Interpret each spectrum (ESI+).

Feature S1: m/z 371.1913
x 131.070, int 100, assignment C6H11O3+; x 75.045, int 84, assignment C3H7O2+; x 149.081, int 63, assignment C6H13O4+; x 371.191, int 47, assignment C15H31O10+ (precursor); x 129.055, int 29, assignment C6H9O3+; x 223.118, int 27, assignment C9H19O6+; x 87.045, int 19, assignment C4H7O2+; x 205.107, int 17, assignment C9H17O5+; x 101.060, int 13, assignment C5H9O2+; x 113.060, int 12, assignment C6H9O2+; x 187.096, int 9, assignment C9H15O4+; x 293.073, int 8; x 132.076, int 7; x 86.098, int 6; x 279.148, int 6; x 119.072, int 6; x 150.086, int 5; x 157.087, int 5, assignment C8H13O3+; x 97.066, int 5; x 93.056, int 4; x 85.066, int 4; x 353.184, int 3; x 297.158, int 3; x 111.046, int 3; x 83.050, int 3; x 205.050, int 2; x 268.978, int 2; x 167.094, int 2
Assignment: Precursor ion composition C15H31O10+; no structure assigned. Retention 0.7 min.

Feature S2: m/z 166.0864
x 120.081, int 100, assignment C8H10N+ loss of CH2O2; x 121.084, int 11; x 84.960, int 5; x 166.086, int 5, assignment C9H12NO2+ (precursor); x 103.055, int 4; x 131.049, int 3; x 107.049, int 2; x 149.060, int 2; x 102.971, int 1; x 142.967, int 1; x 93.070, int 1; x 109.065, int 1
Assignment: The ion is C9H12NO2+. Estimated probability 1.00. Retention 0.7 min.

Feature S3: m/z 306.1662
x 147.076, int 100, assignment C5H11N2O3+; x 175.071, int 92, assignment C6H11N2O4+; x 86.097, int 62, assignment C5H12N+; x 132.102, int 62, assignment C6H14NO2+; x 219.134, int 46, assignment C9H19N2O4+ loss of C3H5NO2; x 102.055, int 44, assignment C4H8NO2+; x 129.066, int 35, assignment C5H9N2O2+; x 173.128, int 17, assignment C8H17N2O2+; x 159.092, int 12, assignment C10H11N2+; x 288.155, int 12, assignment C12H22N3O5+ loss of H2O; x 84.045, int 10, assignment C4H6NO+; x 183.113, int 9, assignment C9H15N2O2+; x 176.075, int 8; x 229.118, int 7, assignment C10H17N2O4+ loss of C2H7NO2; x 157.063, int 7; x 201.123, int 7, assignment C9H17N2O3+; x 306.168, int 7, assignment C12H24N3O6+ (precursor); x 127.040, int 6; x 220.141, int 6; x 289.123, int 6; x 101.072, int 6; x 148.082, int 6; x 155.036, int 5; x 155.120, int 5; x 87.101, int 4; x 139.041, int 4; x 133.107, int 4; x 270.149, int 4
Assignment: C12H24N3O6+; most likely C12H23N3O6 as [M+H]+. No structure assigned. Likely class: Polypeptides. Estimated probability 0.98. Retention 0.7 min.
Chance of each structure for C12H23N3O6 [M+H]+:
Ser-Ser-Leu, CC(C)CC(NC(=O)C(CO)NC(=O)C(N)CO)C(=O)O, p=0.49
Ser-Ser-Ile, CCC(C)C(NC(=O)C(CO)NC(=O)C(N)CO)C(=O)O, p=0.10
not listed, p=0.41

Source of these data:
Listed for the study as a whole: Homo sapiens, environmental samples
Acquired on: Orbitrap (Q-Exactive)
Preparation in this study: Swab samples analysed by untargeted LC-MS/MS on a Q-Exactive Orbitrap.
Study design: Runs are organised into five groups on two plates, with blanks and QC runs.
Material: swab
